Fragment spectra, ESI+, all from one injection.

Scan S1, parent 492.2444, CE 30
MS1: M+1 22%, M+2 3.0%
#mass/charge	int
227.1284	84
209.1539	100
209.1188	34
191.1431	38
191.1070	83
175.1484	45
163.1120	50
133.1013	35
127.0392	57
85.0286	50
Main product ions: 227.1284 C12H19O4+, 209.1539 C13H21O2+, 191.1070 C12H15O2+. Likely formula C22H34O11 ([M+NH4]+, ion C22H38NO11+). tR 6.4 min.

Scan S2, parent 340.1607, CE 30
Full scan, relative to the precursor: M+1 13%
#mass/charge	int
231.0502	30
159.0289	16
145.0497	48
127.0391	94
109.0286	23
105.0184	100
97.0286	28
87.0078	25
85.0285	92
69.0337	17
Likely formula C13H22O9 ([M+NH4]+, ion C13H26NO9+). tR 6.4 min.
Ranked candidates for C13H22O9 [M+NH4]+: CCCCOC1OC(COC(=O)CC(=O)O)C(O)C(O)C1O (in silico) 0.11; CC(C)COC1OC(COC(=O)CC(=O)O)C(O)C(O)C1O (in silico) 0.03; none of these 0.86

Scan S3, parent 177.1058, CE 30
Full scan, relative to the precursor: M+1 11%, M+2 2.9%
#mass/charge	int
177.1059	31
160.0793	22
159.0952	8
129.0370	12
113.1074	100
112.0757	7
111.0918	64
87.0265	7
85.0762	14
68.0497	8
Composition C7H17N2OS+; not identified further. tR 6.5 min.
Ranked candidates for C7H16N2OS [M+H]+: CSCCCCCC(N)=NO (in silico) 0.08; C[S+]([O-])CCCCCC(=N)N (in silico) 0.08; none of these 0.84

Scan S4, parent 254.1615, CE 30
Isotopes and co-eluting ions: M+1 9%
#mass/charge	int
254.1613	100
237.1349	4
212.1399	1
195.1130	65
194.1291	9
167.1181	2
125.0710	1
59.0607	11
Composition C11H20N5O2+; not identified further. Class: Carboxylic acids and derivatives. tR 6.5 min.

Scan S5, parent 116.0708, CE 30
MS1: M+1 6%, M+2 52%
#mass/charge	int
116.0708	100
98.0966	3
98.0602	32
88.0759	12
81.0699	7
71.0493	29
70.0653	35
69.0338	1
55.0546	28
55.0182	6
Composition C5H10NO2+; not identified further. tR 6.5 min.

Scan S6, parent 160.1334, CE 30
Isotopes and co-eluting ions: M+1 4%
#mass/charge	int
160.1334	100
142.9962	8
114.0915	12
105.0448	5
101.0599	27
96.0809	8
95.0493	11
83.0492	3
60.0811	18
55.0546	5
Composition C8H18NO2+; not identified further. tR 6.5 min.

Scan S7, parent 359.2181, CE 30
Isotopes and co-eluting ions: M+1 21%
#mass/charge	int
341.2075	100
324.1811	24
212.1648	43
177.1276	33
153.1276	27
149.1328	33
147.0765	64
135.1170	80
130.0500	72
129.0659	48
Likely formula C17H30N2O6 ([M+H]+, ion C17H31N2O6+). Class: Carboxylic acids and derivatives. tR 6.5 min.
Ranked candidates for C17H30N2O6 [M+H]+: CC(=O)CCCCCCCC(O)CC(=O)NC(CCC(N)=O)C(=O)O (in silico) 0.13; none of these 0.87

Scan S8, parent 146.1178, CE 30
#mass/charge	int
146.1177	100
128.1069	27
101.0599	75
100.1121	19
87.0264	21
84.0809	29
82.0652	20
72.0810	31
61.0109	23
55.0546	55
Composition C7H16NO2+; not identified further. tR 6.5 min.

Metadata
Sample origin: Arabidopsis thaliana
Mass spectrometer: Thermo Q Exactive HF hybrid Orbitrap
Material: plant tissue
Method: HILIC amide, positive mode
Dataset: Arabidopsis Nit1 knockout metabolomics
Accession: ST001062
